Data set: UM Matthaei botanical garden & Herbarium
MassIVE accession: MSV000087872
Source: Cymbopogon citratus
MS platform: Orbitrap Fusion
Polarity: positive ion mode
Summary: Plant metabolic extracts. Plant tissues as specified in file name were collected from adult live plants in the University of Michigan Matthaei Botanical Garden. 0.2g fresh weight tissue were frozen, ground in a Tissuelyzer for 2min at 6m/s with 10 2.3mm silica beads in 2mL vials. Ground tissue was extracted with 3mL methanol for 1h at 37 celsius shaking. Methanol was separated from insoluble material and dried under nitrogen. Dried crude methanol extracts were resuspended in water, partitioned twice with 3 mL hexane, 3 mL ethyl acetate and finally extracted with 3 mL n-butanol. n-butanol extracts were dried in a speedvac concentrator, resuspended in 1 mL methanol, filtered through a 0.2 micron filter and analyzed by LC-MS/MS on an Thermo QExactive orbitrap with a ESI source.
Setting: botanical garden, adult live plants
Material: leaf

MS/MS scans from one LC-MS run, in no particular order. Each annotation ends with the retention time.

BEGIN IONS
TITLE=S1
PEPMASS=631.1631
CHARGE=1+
631.163 100 precursor
453.079 73 C21H18NaO10+
599.138 29 C27H28NaO14+ loss of CH4O
435.069 21 C21H16NaO9+
467.095 15 C22H20NaO10+
381.059 11 C18H14NaO8+
349.031 11 C17H10NaO7+
333.035 10
485.106 9 C22H22NaO11+
449.084 6 C22H18NaO9+
351.048 4 C17H12NaO7+
395.074 4 C19H16NaO8+
321.035 4
613.152 4 C28H30NaO14+ loss of H2O
379.040 3
409.054 3
363.048 3
497.105 2
213.856 2
445.696 2
429.262 2
417.055 2
536.353 2
316.269 2
102.879 2
60.078 1
END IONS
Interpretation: Ion C28H32NaO15+, likely [M+Na]+ of C28H32O15; structure open. Confidence 0.95. Retention time: 303 s.

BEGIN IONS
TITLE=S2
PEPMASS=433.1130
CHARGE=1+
397.091 100 C21H17O8+ loss of 2 H2O
353.065 96 C19H13O7+ loss of C2H8O3
329.065 60 C17H13O7+
379.081 56 C21H15O7+ loss of 3 H2O
299.055 25 C16H11O6+
415.102 17 C21H19O9+ loss of H2O
433.113 14 precursor
351.087 7 C20H15O6+ loss of CH6O4
325.071 7 C18H13O6+
311.056 7 C17H11O6+
69.034 5 C4H5O+
287.055 5 C15H11O6+
369.094 3
313.070 3
337.069 3
355.079 3
207.065 2
END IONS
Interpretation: The ion is C21H21O10+. Likely class: Flavonoids. Confidence 1.00. Retention time: 299 s.

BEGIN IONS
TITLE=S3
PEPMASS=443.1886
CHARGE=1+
443.189 100 precursor
399.199 41 C18H32NaO8+ loss of CO2
289.053 14 C9H14NaO9+
357.188 6 C16H30NaO7+ loss of C3H2O3
245.063 5 C8H14NaO7+
195.136 3 C10H20NaO2+
271.042 2 C9H12NaO8+
287.035 2
227.052 1
381.188 1
243.048 1
336.268 1
END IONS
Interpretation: Ion C19H32NaO10+, likely [M+Na]+ of C19H32O10; structure open. Confidence 0.98. Retention time: 297 s.

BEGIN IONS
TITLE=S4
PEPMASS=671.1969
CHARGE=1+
355.081 100 C19H15O7+
509.144 76 C27H25O10+
491.134 30 C27H23O9+
137.060 11 C8H9O2+
671.196 4 precursor
367.081 3
END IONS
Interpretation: The ion is C33H35O15+. Confidence 1.00. Retention time: 282 s.

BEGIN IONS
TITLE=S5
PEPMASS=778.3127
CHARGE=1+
209.081 100 C11H13O4+
181.086 21 C10H13O3+
177.055 17 C10H9O3+
149.060 13 C9H9O2+
193.086 11 C11H13O3+
153.091 5 C9H13O2+
93.034 4 C6H5O+
161.060 4
121.065 3
167.070 3
369.136 3
85.029 3
125.060 2
145.050 2
END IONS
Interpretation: Ion C34H52NO19+, likely [M+NH4]+ of C34H48O19; structure open. Confidence 0.99. Retention time: 232 s.

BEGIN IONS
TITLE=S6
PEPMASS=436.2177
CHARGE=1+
135.117 100 C10H15+
107.086 91 C8H11+
93.070 69 C7H9+
127.039 31 C6H7O3+
105.019 26
85.029 22 C4H5O2+
95.086 19 C7H11+
145.050 18 C6H9O4+
97.029 11 C5H5O2+
231.050 10 C9H11O7+
109.029 7 C6H5O2+
79.055 7 C6H7+
81.070 6 C6H9+
159.029 6 C6H7O5+
153.127 4 C10H17O+
87.008 4
109.101 4 C8H13+
249.061 4 C9H13O8+
69.034 4 C4H5O+
91.055 4 C7H7+
137.133 3 C10H17+
69.071 3 C5H9+
99.045 3
81.034 2 C5H5O+
147.029 2 C5H7O5+
END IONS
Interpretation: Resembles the [M+NH4]+ spectrum of 2-(hydroxymethyl)-6-[4-(hydroxymethyl)-1-propan-2-ylcyclohex-3-en-1-yl]oxyoxane-3,4,5-triol (CC(C)C1(OC2OC(CO)C(O)C(O)C2O)CC=C(CO)CC1, m/z 350.2173); the precursor differs by +C3H2O3. 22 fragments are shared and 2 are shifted. That gives C19H30O10 ([M+NH4]+). Probably a malonyl group added; the site is not known. The scaffold is a hypothesis. Retention time: 287 s.

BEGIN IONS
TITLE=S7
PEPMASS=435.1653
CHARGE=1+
209.081 100 C11H13O4+
177.055 43 C10H9O3+
181.086 40 C10H13O3+
149.060 31 C9H9O2+
153.091 16 C9H13O2+
181.050 15 C9H9O4+
208.074 11 C11H12O4+•
121.065 10 C8H9O+
93.034 8 C6H5O+
125.060 7 C7H9O2+
167.070 4 C9H11O3+
226.084 4
225.076 3
151.076 3
379.895 3
152.064 2
97.046 2
91.098 2
END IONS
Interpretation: Ion C22H27O9+, likely [M+H]+ of C22H26O9; structure open. Confidence 0.79. Retention time: 273 s.

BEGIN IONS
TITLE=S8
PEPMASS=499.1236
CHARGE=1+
163.039 100 C9H7O3+
319.081 18 C16H15O7+
499.129 3 precursor
455.223 2
135.043 2
END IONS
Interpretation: Isochlorogenic acid A, O=C(C=Cc1ccc(O)c(O)c1)OC1CC(O)(C(=O)O)CC(OC(=O)C=Cc2ccc(O)c(O)c2)C1O or a close isomer (C25H24O12, [M+H-H2O]+). Likely class: Organooxygen compounds. Confidence 0.93. Retention time: 294 s.
Ranked candidates: Isochlorogenic acid A, O=C(C=Cc1ccc(O)c(O)c1)OC1CC(O)(C(=O)O)CC(OC(=O)C=Cc2ccc(O)c(O)c2)C1O as [M+H-H2O]+ (40%); 3,4-di-O-caffeoylquinic acid, O=C(C=Cc1ccc(O)c(O)c1)OC1CC(O)(C(=O)O)CC(O)C1OC(=O)C=Cc1ccc(O)c(O)c1 as [M+H-H2O]+ (6%); Cynarin, O=C(C=Cc1ccc(O)c(O)c1)OC1CC(OC(=O)C=Cc2ccc(O)c(O)c2)(C(=O)O)CC(O)C1O as [M+H-H2O]+ (6%); 3,4-Dicaffeoyl-1,5-quinolactone, O=C(C=Cc1ccc(O)c(O)c1)OC1CC2(O)CC(OC2=O)C1OC(=O)C=Cc1ccc(O)c(O)c1 as [M+H]+ (5%); not listed (43%)

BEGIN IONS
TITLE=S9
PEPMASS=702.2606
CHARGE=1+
209.081 100 C11H13O4+
181.086 26 C10H13O3+
177.055 16 C10H9O3+
149.060 15 C9H9O2+
356.085 11 C11H18NO12+
355.082 9 C19H15O7+
193.085 6 C11H13O3+
153.092 5 C9H13O2+
161.060 5 C10H9O2+
93.034 4 C6H5O+
177.041 4
85.029 4
102.850 3
206.833 3
126.937 3
55.895 3
END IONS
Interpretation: The ion is C31H44NO17+. Confidence 0.95. Retention time: 275 s.

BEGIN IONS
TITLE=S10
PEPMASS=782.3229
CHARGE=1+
163.075 100 C10H11O2+
131.049 64 C9H7O+
161.060 20 C10H9O2+
209.080 12 C11H13O4+
357.134 10 C20H21O6+
183.065 9 C9H11O4+
137.060 7 C8H9O2+
187.075 6 C12H11O2+
205.085 6 C12H13O3+
223.097 4 C12H15O4+
179.070 4
155.070 4
151.075 3
309.113 3
478.426 3
339.124 3
177.055 2
753.300 2
181.086 2
340.777 2
124.872 2
322.395 2
164.941 2
177.110 2
END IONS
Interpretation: Ion C37H52NO17+, likely [M+NH4]+ of C37H48O17; structure open. Confidence 0.97. Retention time: 262 s.

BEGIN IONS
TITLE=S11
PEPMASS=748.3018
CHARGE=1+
209.081 100 C11H13O4+
181.086 19 C10H13O3+
177.055 17 C10H9O3+
149.060 14 C9H9O2+
163.076 8 C10H11O2+
153.091 8 C9H13O2+
137.060 6 C8H9O2+
339.123 5 C20H19O5+
93.034 4 C6H5O+
161.059 4
179.070 3
121.065 3
END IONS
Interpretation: Ion C33H50NO18+, likely [M+NH4]+ of C33H46O18; structure open. Confidence 0.99. Retention time: 235 s.

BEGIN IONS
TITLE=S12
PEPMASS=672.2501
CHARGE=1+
209.081 100 C11H13O4+
177.054 29 C10H9O3+
181.086 21 C10H13O3+
153.091 17 C9H13O2+
149.060 17 C9H9O2+
336.138 13 C24H18NO+
163.075 11 C10H11O2+
336.172 10 C22H24O3+•
137.060 10 C8H9O2+
121.065 10 C8H9O+
179.110 6
60.073 5
END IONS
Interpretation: Ion C30H42NO16+, likely [M+NH4]+ of C30H38O16; structure open. Confidence 0.90. Retention time: 278 s.

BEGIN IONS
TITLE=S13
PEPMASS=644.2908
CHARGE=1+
209.081 100 C11H13O4+
177.055 15 C10H9O3+
181.085 14 C10H13O3+
149.060 8 C9H9O2+
336.265 3
336.230 3
82.872 3
397.405 3
153.090 3
515.826 2
346.824 2
596.558 2
93.034 2
END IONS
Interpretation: Ion C30H46NO14+, likely [M+NH4]+ of C30H42O14; structure open. Confidence 0.96. Retention time: 254 s.

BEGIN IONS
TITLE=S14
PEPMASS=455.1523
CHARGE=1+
207.099 100 C10H16NaO3+
455.152 62 precursor
271.042 49 C9H12NaO8+
411.162 17 C18H28NaO9+ loss of CO2
227.052 8 C8H12NaO6+
289.052 3
167.031 3
END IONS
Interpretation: Ion C19H28NaO11+, likely [M+Na]+ of C19H28O11; structure open. Confidence 0.94. Retention time: 286 s.

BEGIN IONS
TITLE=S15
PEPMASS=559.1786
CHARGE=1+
559.179 100 precursor
515.189 64 C25H32NaO10+ loss of CO2
201.037 8 C6H10NaO6+
185.041 4 C6H10NaO5+
456.382 3
145.862 3
352.662 3
344.801 3
149.000 3
145.850 3
159.198 3
181.851 3
END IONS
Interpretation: Ion C26H32NaO12+, likely [M+Na]+ of C26H32O12; structure open. Confidence 0.94. Retention time: 271 s.

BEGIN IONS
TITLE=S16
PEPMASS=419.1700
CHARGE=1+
387.143 100 C21H23O7+ loss of CH4O
391.174 72 C21H27O7+ loss of CO
209.081 71 C11H13O4+
383.148 54 C22H23O6+ loss of 2 H2O
359.149 41 C20H23O6+ loss of C2H4O2
181.086 41 C10H13O3+
369.133 36 C21H21O6+ loss of CH6O2
149.060 29 C9H9O2+
341.136 27
373.167 27 C21H25O6+ loss of CH2O2
167.070 24 C9H11O3+
217.086 23 C13H13O3+
307.097 22 C19H15O4+
177.055 20 C10H9O3+
419.172 18 precursor
401.160 16 C22H25O7+ loss of H2O
351.123 16 C21H19O5+ loss of CH8O3
339.124 14 C20H19O5+ loss of C2H8O3
291.102 14 C19H15O3+
279.102 13
368.123 12
247.097 12 C14H15O4+
330.111 12 C18H18O6+•
311.128 12 C19H19O4+
309.112 10 C19H17O4+
323.129 10 C20H19O4+ loss of C2H8O4
121.065 9 C8H9O+
153.092 9 C9H13O2+
219.102 9 C13H15O3+
315.088 8 C17H15O6+
187.075 8 C12H11O2+
308.104 7
329.139 7 C19H21O5+ loss of C3H6O3
337.107 6 C20H17O5+ loss of C2H10O3
249.090 6
221.096 6 C16H13O+
END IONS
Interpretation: The ion is C22H27O8+. Confidence 1.00. Retention time: 253 s.

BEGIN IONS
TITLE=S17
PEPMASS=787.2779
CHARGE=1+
787.278 100 precursor
205.047 33 C9H10NaO4+
577.203 32 C30H34NaO10+
429.153 27 C21H26NaO8+
428.145 10 C21H25NaO8+•
203.053 8 C6H12NaO6+
591.202 6
607.212 4
175.036 3 C8H8NaO3+
102.076 3
170.025 3
67.013 2
END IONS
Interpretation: Ion C37H48NaO17+, likely [M+Na]+ of C37H48O17; structure open. Confidence 0.96. Retention time: 261 s.
